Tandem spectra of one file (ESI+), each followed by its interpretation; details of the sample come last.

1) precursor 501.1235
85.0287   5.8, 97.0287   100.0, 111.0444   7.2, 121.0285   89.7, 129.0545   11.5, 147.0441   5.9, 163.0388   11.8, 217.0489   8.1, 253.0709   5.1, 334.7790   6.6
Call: Precursor ion composition C21H25O14+; no structure assigned. Observed at 326 s.
Assigned peaks: 85.0287: C4H5O2+; 97.0287: C5H5O2+; 111.0444: C6H7O2+; 121.0285: C7H5O2+; 129.0545: C6H9O3+; 147.0441: C9H7O2+; 163.0388: C9H7O3+; 217.0489: C12H9O4+; 253.0709: C12H13O6+

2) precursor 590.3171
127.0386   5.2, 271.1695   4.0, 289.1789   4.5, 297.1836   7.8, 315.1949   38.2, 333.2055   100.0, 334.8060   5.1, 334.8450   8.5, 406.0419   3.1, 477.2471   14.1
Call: C28H48NO12+; most likely C28H44O12 as [M+NH4]+. No structure assigned. Confidence 0.93. Observed at 360 s.
Assigned peaks: 127.0386: C6H7O3+; 289.1789: C18H25O3+; 297.1836: C20H25O2+; 315.1949: C20H27O3+; 333.2055: C20H29O4+; 477.2471: C26H37O8+

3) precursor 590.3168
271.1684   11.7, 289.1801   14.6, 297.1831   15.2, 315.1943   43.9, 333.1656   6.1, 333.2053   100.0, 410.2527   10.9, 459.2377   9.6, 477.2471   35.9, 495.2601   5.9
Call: C28H48NO12+; most likely C28H44O12 as [M+NH4]+. No structure assigned. Confidence 0.92. Observed at 365 s.
Assigned peaks: 271.1684: C18H23O2+; 289.1801: C18H25O3+; 315.1943: C20H27O3+; 333.2053: C20H29O4+; 410.2527: C22H36NO6+; 459.2377: C26H35O7+; 477.2471: C26H37O8+; 495.2601: C26H39O9+

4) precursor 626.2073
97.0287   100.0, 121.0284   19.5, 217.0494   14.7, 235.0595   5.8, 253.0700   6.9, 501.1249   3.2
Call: C28H36NO15+; most likely C28H32O15 as [M+NH4]+. No structure assigned. Confidence 0.99. Observed at 325 s.
Chance of each structure for C28H32O15 [M+NH4]+: O=C(O)CC(=O)OCC1OC(OCc2ccccc2)C(OC2OCC(O)(COC(=O)c3ccc(O)cc3)C2O)C(O)C1O (in silico) 0.15; not listed 0.85
Assigned peaks: 97.0287: C5H5O2+; 121.0284: C7H5O2+; 217.0494: C12H9O4+; 235.0595: C12H11O5+; 253.0700: C12H13O6+

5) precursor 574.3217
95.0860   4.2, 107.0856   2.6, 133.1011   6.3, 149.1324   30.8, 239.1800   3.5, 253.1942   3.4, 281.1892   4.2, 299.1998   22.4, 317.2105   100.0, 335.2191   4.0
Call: C28H48NO11+; most likely C28H44O11 as [M+NH4]+. No structure assigned. Confidence 0.97. Observed at 320 s.
Assigned peaks: 95.0860: C7H11+; 133.1011: C10H13+; 149.1324: C11H17+; 281.1892: C20H25O+; 299.1998: C20H27O2+; 317.2105: C20H29O3+

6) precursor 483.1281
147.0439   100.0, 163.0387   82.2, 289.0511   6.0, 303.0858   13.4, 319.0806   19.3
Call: The ion is C25H23O10+. Confidence 1.00. Observed at 316 s.
Assigned peaks: 147.0439: C9H7O2+; 163.0387: C9H7O3+; 303.0858: C16H15O6+; 319.0806: C16H15O7+

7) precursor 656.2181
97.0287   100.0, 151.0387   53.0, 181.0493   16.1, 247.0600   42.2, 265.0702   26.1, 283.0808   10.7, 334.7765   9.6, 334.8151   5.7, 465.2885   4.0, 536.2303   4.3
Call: C29H38NO16+; most likely C29H34O16 as [M+NH4]+. No structure assigned. Confidence 0.92. Observed at 328 s.
Assigned peaks: 97.0287: C5H5O2+; 151.0387: C8H7O3+; 181.0493: C9H9O4+; 247.0600: C13H11O5+; 265.0702: C13H13O6+; 283.0808: C13H15O7+

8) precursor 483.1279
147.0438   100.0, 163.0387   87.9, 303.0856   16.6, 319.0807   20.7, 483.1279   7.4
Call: The ion is C25H23O10+. Confidence 1.00. Observed at 313 s.
Assigned peaks: 147.0438: C9H7O2+; 163.0387: C9H7O3+; 303.0856: C16H15O6+; 319.0807: C16H15O7+; 483.1279: C25H23O10+ precursor

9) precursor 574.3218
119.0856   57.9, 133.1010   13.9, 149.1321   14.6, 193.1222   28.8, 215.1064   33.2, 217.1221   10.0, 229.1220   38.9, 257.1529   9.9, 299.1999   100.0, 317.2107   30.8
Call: C28H48NO11+; most likely C28H44O11 as [M+NH4]+. No structure assigned. Confidence 0.99. Observed at 325 s.
Chance of each structure for C28H44O11 [M+NH4]+: CC(=O)OC1CC(C)C(O)(CCC2=CCOC2=O)C2(C)CCC(OC3OC(CO)C(O)C(O)C3O)C(C)(C)C12 0.12; not listed 0.88
Assigned peaks: 119.0856: C9H11+; 133.1010: C10H13+; 149.1321: C11H17+; 193.1222: C12H17O2+; 215.1064: C14H15O2+; 217.1221: C14H17O2+; 229.1220: C15H17O2+; 257.1529: C17H21O2+; 299.1999: C20H27O2+; 317.2107: C20H29O3+

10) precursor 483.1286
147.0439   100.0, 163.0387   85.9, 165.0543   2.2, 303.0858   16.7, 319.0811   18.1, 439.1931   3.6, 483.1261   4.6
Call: The ion is C25H23O10+. Confidence 1.00. Observed at 317 s.
Assigned peaks: 147.0439: C9H7O2+; 163.0387: C9H7O3+; 303.0858: C16H15O6+; 319.0811: C16H15O7+; 483.1261: C25H23O10+ precursor

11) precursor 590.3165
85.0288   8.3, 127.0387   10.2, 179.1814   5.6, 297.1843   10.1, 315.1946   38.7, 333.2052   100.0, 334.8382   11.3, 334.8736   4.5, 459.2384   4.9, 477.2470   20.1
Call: C28H48NO12+; most likely C28H44O12 as [M+NH4]+. No structure assigned. Confidence 0.91. Observed at 366 s.
Assigned peaks: 85.0288: C4H5O2+; 127.0387: C6H7O3+; 297.1843: C20H25O2+; 315.1946: C20H27O3+; 333.2052: C20H29O4+; 459.2384: C26H35O7+; 477.2470: C26H37O8+

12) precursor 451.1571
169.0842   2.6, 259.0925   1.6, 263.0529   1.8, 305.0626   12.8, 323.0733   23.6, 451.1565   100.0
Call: C20H28NaO10+; most likely C20H28O10 as [M+Na]+. No structure assigned. Confidence 0.91. Observed at 318 s.
Assigned peaks: 169.0842: C7H14NaO3+; 263.0529: C11H12NaO6+; 305.0626: C13H14NaO7+; 323.0733: C13H16NaO8+; 451.1565: C20H28NaO10+ precursor

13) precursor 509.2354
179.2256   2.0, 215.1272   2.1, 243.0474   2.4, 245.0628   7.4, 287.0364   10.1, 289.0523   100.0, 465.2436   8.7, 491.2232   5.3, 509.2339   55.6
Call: C24H38NaO10+; most likely C24H38O10 as [M+Na]+. No structure assigned. Confidence 0.99. Observed at 352 s.
Assigned peaks: 245.0628: C8H14NaO7+; 287.0364: C9H12NaO9+; 289.0523: C9H14NaO9+; 491.2232: C24H36NaO9+; 509.2339: C24H38NaO10+ precursor

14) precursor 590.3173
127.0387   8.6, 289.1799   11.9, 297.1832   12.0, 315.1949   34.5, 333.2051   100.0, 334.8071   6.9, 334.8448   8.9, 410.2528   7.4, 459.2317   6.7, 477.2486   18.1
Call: C28H48NO12+; most likely C28H44O12 as [M+NH4]+. No structure assigned. Confidence 0.92. Observed at 363 s.
Assigned peaks: 127.0387: C6H7O3+; 289.1799: C18H25O3+; 315.1949: C20H27O3+; 333.2051: C20H29O4+; 410.2528: C22H36NO6+; 477.2486: C26H37O8+

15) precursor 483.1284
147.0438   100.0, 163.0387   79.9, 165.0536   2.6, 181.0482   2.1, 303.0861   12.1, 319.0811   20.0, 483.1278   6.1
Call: The ion is C25H23O10+. Confidence 1.00. Observed at 318 s.
Assigned peaks: 147.0438: C9H7O2+; 163.0387: C9H7O3+; 303.0861: C16H15O6+; 319.0811: C16H15O7+; 483.1278: C25H23O10+ precursor

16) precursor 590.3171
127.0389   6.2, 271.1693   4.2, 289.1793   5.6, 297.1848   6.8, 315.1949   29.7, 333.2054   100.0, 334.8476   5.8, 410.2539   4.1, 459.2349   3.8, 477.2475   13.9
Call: C28H48NO12+; most likely C28H44O12 as [M+NH4]+. No structure assigned. Confidence 0.94. Observed at 361 s.
Assigned peaks: 127.0389: C6H7O3+; 271.1693: C18H23O2+; 289.1793: C18H25O3+; 297.1848: C20H25O2+; 315.1949: C20H27O3+; 333.2054: C20H29O4+; 410.2539: C22H36NO6+; 477.2475: C26H37O8+

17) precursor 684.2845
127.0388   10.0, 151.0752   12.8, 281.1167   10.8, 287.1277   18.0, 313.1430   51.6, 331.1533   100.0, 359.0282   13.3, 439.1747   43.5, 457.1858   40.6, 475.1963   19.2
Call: C32H46NO15+; most likely C32H42O15 as [M+NH4]+. No structure assigned. Confidence 0.98. Observed at 311 s.
Assigned peaks: 127.0388: C6H7O3+; 151.0752: C9H11O2+; 281.1167: C18H17O3+; 287.1277: C17H19O4+; 313.1430: C19H21O4+; 331.1533: C19H23O5+; 359.0282: C16H9NO9+•; 457.1858: C25H29O8+; 475.1963: C25H31O9+

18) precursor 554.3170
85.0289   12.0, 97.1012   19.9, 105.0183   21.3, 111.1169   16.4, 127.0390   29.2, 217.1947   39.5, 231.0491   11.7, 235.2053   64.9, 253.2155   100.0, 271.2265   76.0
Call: C25H48NO12+; most likely C25H44O12 as [M+NH4]+. No structure assigned. Confidence 0.99. Observed at 340 s.
Assigned peaks: 85.0289: C4H5O2+; 97.1012: C7H13+; 105.0183: C3H5O4+; 111.1169: C8H15+; 127.0390: C6H7O3+; 217.1947: C16H25+; 231.0491: C9H11O7+; 235.2053: C16H27O+; 253.2155: C16H29O2+; 271.2265: C16H31O3+

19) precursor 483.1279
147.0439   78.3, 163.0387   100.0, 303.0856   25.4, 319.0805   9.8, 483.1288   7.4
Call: The ion is C25H23O10+. Confidence 1.00. Observed at 311 s.
Assigned peaks: 147.0439: C9H7O2+; 163.0387: C9H7O3+; 303.0856: C16H15O6+; 319.0805: C16H15O7+; 483.1288: C25H23O10+ precursor

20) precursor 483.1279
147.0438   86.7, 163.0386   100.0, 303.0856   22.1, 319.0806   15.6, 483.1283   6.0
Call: The ion is C25H23O10+. Confidence 1.00. Observed at 312 s.
Assigned peaks: 147.0438: C9H7O2+; 163.0386: C9H7O3+; 303.0856: C16H15O6+; 319.0806: C16H15O7+; 483.1283: C25H23O10+ precursor

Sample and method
Organism or sample type: Vitex agnus-castus
MS platform: Orbitrap Fusion
Setting: botanical garden, adult live plants
Material: flower
Data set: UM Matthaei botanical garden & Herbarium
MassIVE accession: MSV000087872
